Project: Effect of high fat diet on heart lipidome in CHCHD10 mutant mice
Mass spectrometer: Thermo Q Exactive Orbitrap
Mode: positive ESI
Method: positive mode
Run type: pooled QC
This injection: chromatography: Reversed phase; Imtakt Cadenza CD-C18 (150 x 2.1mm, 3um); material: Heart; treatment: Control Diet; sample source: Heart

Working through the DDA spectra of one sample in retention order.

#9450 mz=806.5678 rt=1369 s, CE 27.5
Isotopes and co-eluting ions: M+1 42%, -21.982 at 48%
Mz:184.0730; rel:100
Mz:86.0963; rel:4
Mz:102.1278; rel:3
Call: Fragments are those of a phosphatidylcholine. Mass fits PC 38:6, C46H80NO8P, as [M+H]+.

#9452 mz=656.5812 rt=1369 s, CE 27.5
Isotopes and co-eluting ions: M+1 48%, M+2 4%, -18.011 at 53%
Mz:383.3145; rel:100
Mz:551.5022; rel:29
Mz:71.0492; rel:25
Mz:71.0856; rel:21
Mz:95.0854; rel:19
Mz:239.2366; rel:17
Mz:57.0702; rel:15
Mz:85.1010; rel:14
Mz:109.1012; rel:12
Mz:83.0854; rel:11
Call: Ion C39H78NO6+, likely [M+NH4]+ of C39H74O6; structure open. Class: Glycerolipids. Confidence 1.00.
Annotated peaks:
551.5022 = C35H67O4+
383.3145 = C23H43O4+
239.2366 = C16H31O+
109.1012 = C8H13+
95.0854 = C7H11+
85.1010 = C6H13+
83.0854 = C6H11+
71.0856 = C5H11+
71.0492 = C4H7O+
57.0702 = C4H9+

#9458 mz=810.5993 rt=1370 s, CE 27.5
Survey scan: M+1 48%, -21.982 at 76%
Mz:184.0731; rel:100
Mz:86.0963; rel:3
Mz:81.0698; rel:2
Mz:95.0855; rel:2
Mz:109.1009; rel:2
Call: Lipid: PC 38:4 (C46H84NO8P, [M+H]+).

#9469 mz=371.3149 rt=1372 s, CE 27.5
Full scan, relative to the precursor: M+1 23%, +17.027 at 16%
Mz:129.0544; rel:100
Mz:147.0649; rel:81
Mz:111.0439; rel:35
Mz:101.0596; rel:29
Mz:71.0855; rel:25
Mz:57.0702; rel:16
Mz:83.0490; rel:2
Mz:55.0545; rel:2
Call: Di(2-ethylhexyl) adipate, C22H42O4, [M+H]+, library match (level 2). SMILES C(CC)(CCCC)COC(=O)CCCCC(=O)OCC(CC)CCCC No standard was run, so an isomer is possible. Class: Lipids and lipid-like molecules > Fatty Acyls.
Annotated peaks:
147.0649 = C6H11O4+
129.0544 = C6H9O3+
111.0439 = C6H7O2+
101.0596 = C5H9O2+
71.0855 = C5H11+
57.0702 = C4H9+ (piece *CCCC)
55.0545 = C4H7+

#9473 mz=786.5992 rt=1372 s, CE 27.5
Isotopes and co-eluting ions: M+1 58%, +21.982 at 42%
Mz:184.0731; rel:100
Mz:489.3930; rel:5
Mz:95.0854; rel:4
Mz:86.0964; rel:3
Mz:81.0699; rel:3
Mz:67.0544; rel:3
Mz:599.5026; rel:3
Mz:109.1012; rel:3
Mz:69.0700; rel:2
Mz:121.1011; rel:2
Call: Lipid: PC 36:2 (C44H84NO8P, [M+H]+). Only the total of carbons and double bonds is known.
Annotated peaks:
489.3930 = C31H53O4+

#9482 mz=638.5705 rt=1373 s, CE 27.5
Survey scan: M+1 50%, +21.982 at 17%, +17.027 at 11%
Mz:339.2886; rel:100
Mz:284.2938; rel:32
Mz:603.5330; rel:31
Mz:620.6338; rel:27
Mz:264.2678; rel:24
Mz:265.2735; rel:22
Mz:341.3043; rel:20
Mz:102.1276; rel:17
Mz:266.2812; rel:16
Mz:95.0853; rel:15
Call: Ion formula C39H76NO5+; adduct and structure open. Class: Glycerolipids. Confidence 1.00.
Annotated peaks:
603.5330 = C39H71O4+
341.3043 = C21H41O3+
339.2886 = C21H39O3+
284.2938 = C18H38NO+
264.2678 = C18H34N+
95.0853 = C7H11+

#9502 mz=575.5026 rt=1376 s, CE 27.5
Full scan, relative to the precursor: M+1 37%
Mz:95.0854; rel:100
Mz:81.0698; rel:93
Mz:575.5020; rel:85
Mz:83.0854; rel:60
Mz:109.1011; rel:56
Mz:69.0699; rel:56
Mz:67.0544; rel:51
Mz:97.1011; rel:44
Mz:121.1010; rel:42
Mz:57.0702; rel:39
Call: Ion formula C37H67O4+; adduct and structure open. Confidence 0.99.
Annotated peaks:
575.5020 = precursor
121.1010 = C9H13+
109.1011 = C8H13+
97.1011 = C7H13+
95.0854 = C7H11+
83.0854 = C6H11+
81.0698 = C6H9+
69.0699 = C5H9+
67.0544 = C5H7+
57.0702 = C4H9+

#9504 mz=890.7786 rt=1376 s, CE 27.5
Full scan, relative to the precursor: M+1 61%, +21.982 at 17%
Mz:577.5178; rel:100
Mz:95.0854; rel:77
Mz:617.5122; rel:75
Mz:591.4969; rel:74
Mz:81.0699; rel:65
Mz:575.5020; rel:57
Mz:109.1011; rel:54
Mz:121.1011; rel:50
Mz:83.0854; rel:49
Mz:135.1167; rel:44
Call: Best ion formula, uncertain: C55H104NO7+.
Annotated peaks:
617.5122 = C39H69O5+
591.4969 = C37H67O5+
577.5178 = C37H69O4+
575.5020 = C37H67O4+
135.1167 = C10H15+
121.1011 = C9H13+
109.1011 = C8H13+
95.0854 = C7H11+
83.0854 = C6H11+
81.0699 = C6H9+

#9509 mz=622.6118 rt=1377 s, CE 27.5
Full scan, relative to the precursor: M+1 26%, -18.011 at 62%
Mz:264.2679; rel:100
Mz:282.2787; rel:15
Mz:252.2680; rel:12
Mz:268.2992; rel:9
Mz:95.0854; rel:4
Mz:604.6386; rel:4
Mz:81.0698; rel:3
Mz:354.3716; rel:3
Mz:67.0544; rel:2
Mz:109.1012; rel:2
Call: Cer 18:1;O2/22:0, C40H79NO3, [M+H]+; ceramide by its class-specific fragments.
Annotated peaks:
282.2787 = C18H36NO+
268.2992 = C18H38N+
264.2679 = C18H34N+
252.2680 = C17H34N+

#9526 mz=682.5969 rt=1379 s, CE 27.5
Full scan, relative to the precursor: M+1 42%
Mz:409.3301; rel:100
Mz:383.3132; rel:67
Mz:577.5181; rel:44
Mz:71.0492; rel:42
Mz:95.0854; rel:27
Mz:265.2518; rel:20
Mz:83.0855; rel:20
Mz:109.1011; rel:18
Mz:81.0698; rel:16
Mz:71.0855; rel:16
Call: triacylglycerol; TG 38:1; C41H76O6; [M+NH4]+.
Annotated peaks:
577.5181 = C37H69O4+
409.3301 = C25H45O4+
265.2518 = C18H33O+
109.1011 = C8H13+
95.0854 = C7H11+
83.0855 = C6H11+
81.0698 = C6H9+
71.0855 = C5H11+
71.0492 = C4H7O+

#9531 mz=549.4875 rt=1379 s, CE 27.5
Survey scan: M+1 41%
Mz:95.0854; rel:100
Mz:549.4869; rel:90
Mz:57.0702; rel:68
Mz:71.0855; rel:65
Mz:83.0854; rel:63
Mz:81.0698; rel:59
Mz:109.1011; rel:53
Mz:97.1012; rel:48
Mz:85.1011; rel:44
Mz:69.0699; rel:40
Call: Ion formula C35H65O4+; adduct and structure open. Class: Glycerolipids. Confidence 1.00.
Annotated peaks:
549.4869 = precursor
109.1011 = C8H13+
97.1012 = C7H13+
95.0854 = C7H11+
85.1011 = C6H13+
83.0854 = C6H11+
81.0698 = C6H9+
71.0855 = C5H11+
69.0699 = C5H9+
57.0702 = C4H9+

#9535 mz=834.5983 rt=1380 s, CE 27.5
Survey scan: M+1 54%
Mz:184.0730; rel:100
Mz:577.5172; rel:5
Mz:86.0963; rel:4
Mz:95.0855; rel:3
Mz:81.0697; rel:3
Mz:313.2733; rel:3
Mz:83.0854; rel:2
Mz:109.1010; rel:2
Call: Level 3: PC 40:6 | C48H84NO8P | [M+H]+.
Annotated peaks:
577.5172 = C37H69O4+
86.0963 = C5H12N+
